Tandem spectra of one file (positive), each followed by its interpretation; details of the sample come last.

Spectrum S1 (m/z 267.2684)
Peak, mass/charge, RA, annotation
1, 57.0702, 1000, C4H9+
2, 95.0857, 706, C7H11+ (loss of C11H24O)
3, 81.0699, 582, C6H9+ (loss of C12H26O)
4, 71.0856, 537, C5H11+ (loss of C13H24O)
5, 67.0543, 350, C5H7+
6, 83.0856, 292, C6H11+ (loss of C12H24O)
7, 109.1012, 292, C8H13+ (loss of C10H22O)
8, 85.1013, 273, C6H13+ (loss of C12H22O)
9, 97.1012, 253, C7H13+ (loss of C11H22O)
10, 69.0700, 201, C5H9+ (loss of C13H26O)
11, 55.0546, 160, C4H7+
12, 111.1168, 120, C8H15+ (loss of C10H20O)
13, 123.1171, 115, C9H15+ (loss of C9H20O)
14, 85.0646, 59, C5H9O+ (loss of C13H26)
15, 89.0555, 52, 
16, 93.0704, 49, C7H9+ (loss of C11H26O)
17, 86.0598, 48, 
18, 85.0376, 47, 
Which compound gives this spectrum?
Ion formula C18H35O+; adduct and structure open. Estimated probability 1.00. It comes off at 62 s.
Chance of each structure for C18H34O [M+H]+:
  octadec-1-yn-3-ol, C#CC(O)CCCCCCCCCCCCCCC: 0.05
  octadec-1-en-5-one, C=CCCC(=O)CCCCCCCCCCCCC: 0.05
  octadec-17-en-6-one, C=CCCCCCCCCCCC(=O)CCCCC: 0.04
  not listed: 0.86

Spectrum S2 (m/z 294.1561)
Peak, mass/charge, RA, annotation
1, 84.0809, 1000, C5H10N+
2, 88.0394, 962, C3H6NO2+
3, 144.1022, 778, C7H14NO2+ (loss of C5H10O5)
4, 294.1531, 541, C12H24NO7+ precursor
5, 248.1500, 299, C11H22NO5+ (loss of CH2O2)
6, 86.0965, 268, C5H12N+
7, 130.0865, 266, C6H12NO2+ (loss of C6H12O5)
8, 123.0917, 234, 
9, 276.1447, 168, C12H22NO6+ (loss of H2O)
10, 70.0652, 150, C4H8N+
11, 99.0442, 140, C5H7O2+ (loss of C7H17NO5)
12, 132.1021, 133, C6H14NO2+ (loss of C6H10O5)
13, 98.0965, 128, C6H12N+ (loss of C6H12O7)
14, 117.0547, 125, C5H9O3+ (loss of C7H15NO4)
15, 230.1389, 122, C11H20NO4+ (loss of CH2O2 + H2O)
16, 116.1074, 119, C6H14NO+ (loss of C6H10O6)
17, 67.0544, 118, C5H7+
18, 60.0447, 116, C2H6NO+
19, 126.0915, 112, C7H12NO+ (loss of C5H12O6)
20, 114.0662, 104, 
21, 85.0650, 91, C5H9O+
22, 206.0933, 79, 
23, 56.0498, 77, C3H6N+
24, 72.0808, 72, C4H10N+
25, 69.0336, 70, C4H5O+
26, 112.1126, 55, C7H14N+ (loss of C5H10O7)
27, 258.1343, 51, C12H20NO5+ (loss of 2 H2O)
28, 95.0607, 51, 
Annotation?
Ion C12H24NO7+, likely [M+H]+ of C12H23NO7; structure open. Estimated probability 0.95. It comes off at 70 s.

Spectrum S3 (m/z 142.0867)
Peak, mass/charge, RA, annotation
1, 100.0758, 1000, C5H10NO+ (loss of C2H2O)
2, 113.9639, 270, 
3, 56.9425, 240, 
4, 72.9372, 177, 
5, 142.0864, 139, C7H12NO2+ precursor
6, 131.9746, 115, 
7, 90.9479, 81, 
8, 56.0499, 45, C3H6N+ (loss of C4H6O2)
9, 96.0443, 44, C5H6NO+ (loss of C2H6O)
10, 124.0398, 43, 
11, 118.9679, 42, 
12, 114.0914, 32, 
13, 98.0603, 27, 
14, 124.0760, 24, 
15, 118.9426, 21, 
16, 125.0235, 21, 
17, 125.0601, 21, 
18, 82.0651, 21, 
19, 97.0285, 20, 
Which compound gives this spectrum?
Ion formula C7H12NO2+; adduct and structure open. Estimated probability 1.00. It comes off at 96 s.
Chance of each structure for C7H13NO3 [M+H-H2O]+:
  C2:0 N-Acyl 5-aminovaleric acid, CC(=O)NCCCCC(=O)O: 0.37
  not listed: 0.63

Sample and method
Species: Mus musculus
Instrument: Q Exactive
Sample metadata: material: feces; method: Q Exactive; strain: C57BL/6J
Project: Hyperglycemic Gut Antibiotic Resilience
Keywords: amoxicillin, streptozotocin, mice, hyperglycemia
